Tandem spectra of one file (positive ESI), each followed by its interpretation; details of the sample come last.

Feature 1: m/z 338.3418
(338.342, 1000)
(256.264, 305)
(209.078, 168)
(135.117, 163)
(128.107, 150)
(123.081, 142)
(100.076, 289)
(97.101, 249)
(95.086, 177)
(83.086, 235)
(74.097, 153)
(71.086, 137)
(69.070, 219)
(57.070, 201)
C22H44NO+; most likely C22H43NO as [M+H]+. No structure assigned. RT 8.0 min.
Peak assignments: 57.070 C4H9+; 69.070 C5H9+; 71.086 C5H11+; 74.097 C4H12N+; 83.086 C6H11+; 95.086 C7H11+; 97.101 C7H13+; 100.076 C5H10NO+; 128.107 C7H14NO+; 135.117 C10H15+; 256.264 C16H34NO+ (C6H10 lost); 338.342 precursor

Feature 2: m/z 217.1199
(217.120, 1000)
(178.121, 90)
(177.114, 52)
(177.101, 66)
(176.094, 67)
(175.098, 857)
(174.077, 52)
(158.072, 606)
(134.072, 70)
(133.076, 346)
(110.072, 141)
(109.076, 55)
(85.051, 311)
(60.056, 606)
C10H13N6+; most likely C10H12N6 as [M+H]+. No structure assigned. RT 10.8 min.
Peak assignments: 109.076 C6H9N2+; 110.072 C5H8N3+; 133.076 C8H9N2+ (C2H4N4 lost); 134.072 C7H8N3+ (C3H5N3 lost); 158.072 C9H8N3+ (CH5N3 lost); 174.077 C8H8N5+ (C2H5N lost); 175.098 C9H11N4+ (CH2N2 lost); 176.094 C8H10N5+ (C2H3N lost); 217.120 precursor

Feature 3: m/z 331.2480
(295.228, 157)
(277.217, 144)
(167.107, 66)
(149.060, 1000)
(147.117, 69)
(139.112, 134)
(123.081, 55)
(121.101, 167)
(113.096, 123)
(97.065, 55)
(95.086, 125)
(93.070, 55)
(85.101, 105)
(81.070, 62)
C18H35O5+; most likely C18H34O5 as [M+H]+. No structure assigned. Class: Fatty Acyls. RT 4.7 min.
Peak assignments: 81.070 C6H9+; 85.101 C6H13+; 93.070 C7H9+; 95.086 C7H11+; 97.065 C6H9O+; 113.096 C7H13O+; 121.101 C9H13+; 139.112 C9H15O+; 147.117 C11H15+; 149.060 C9H9O2+; 167.107 C10H15O2+; 277.217 C18H29O2+ (3 H2O lost); 295.228 C18H31O3+ (2 H2O lost)

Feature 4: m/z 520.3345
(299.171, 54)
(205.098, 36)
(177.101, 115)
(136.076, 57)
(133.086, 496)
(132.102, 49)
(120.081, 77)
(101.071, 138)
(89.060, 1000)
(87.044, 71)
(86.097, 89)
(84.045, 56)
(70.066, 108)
The ion is C22H50NO12+. Class: Organooxygen compounds. RT 2.7 min.
Peak assignments: 87.044 C4H7O2+; 89.060 C4H9O2+; 133.086 C6H13O3+; 299.171 C12H27O8+

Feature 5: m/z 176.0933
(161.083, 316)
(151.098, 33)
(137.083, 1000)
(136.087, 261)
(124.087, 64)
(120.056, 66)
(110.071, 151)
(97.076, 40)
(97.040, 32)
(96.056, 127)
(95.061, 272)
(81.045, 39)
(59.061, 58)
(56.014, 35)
The ion is C8H10N5+. RT 9.7 min.
Peak assignments: 59.061 C2H7N2+; 95.061 C5H7N2+ (C3H3N3 lost); 96.056 C4H6N3+ (C4H4N2 lost); 110.071 C5H8N3+ (C3H2N2 lost); 120.056 C6H6N3+ (C2H4N2 lost); 136.087 C7H10N3+ (CN2 lost); 137.083 C6H9N4+ (C2HN lost)

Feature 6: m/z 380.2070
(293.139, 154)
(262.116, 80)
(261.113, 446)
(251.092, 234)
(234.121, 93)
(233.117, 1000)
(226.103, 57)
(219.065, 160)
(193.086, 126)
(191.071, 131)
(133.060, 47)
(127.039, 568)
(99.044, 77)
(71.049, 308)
Best ion formula, uncertain: C20H30NO6+. RT 5.4 min.
Peak assignments: 71.049 C4H7O+; 99.044 C5H7O2+; 127.039 C6H7O3+; 191.071 C11H11O3+; 193.086 C11H13O3+; 219.065 C12H11O4+; 233.117 C14H17O3+; 251.092 C13H15O5+; 261.113 C15H17O4+; 293.139 C16H21O5+ (C4H9NO lost)

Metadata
Organism: Homo sapiens
Mass spectrometer: Q Exactive
Preparation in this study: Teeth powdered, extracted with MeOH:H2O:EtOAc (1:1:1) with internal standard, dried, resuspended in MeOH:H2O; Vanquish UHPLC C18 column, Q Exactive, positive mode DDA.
Treatment: peroxymonosulfate bleaching
Method: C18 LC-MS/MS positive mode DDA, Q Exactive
Material: tooth crown (enamel and dentin)
Project: phase 3 300 human teeth samples
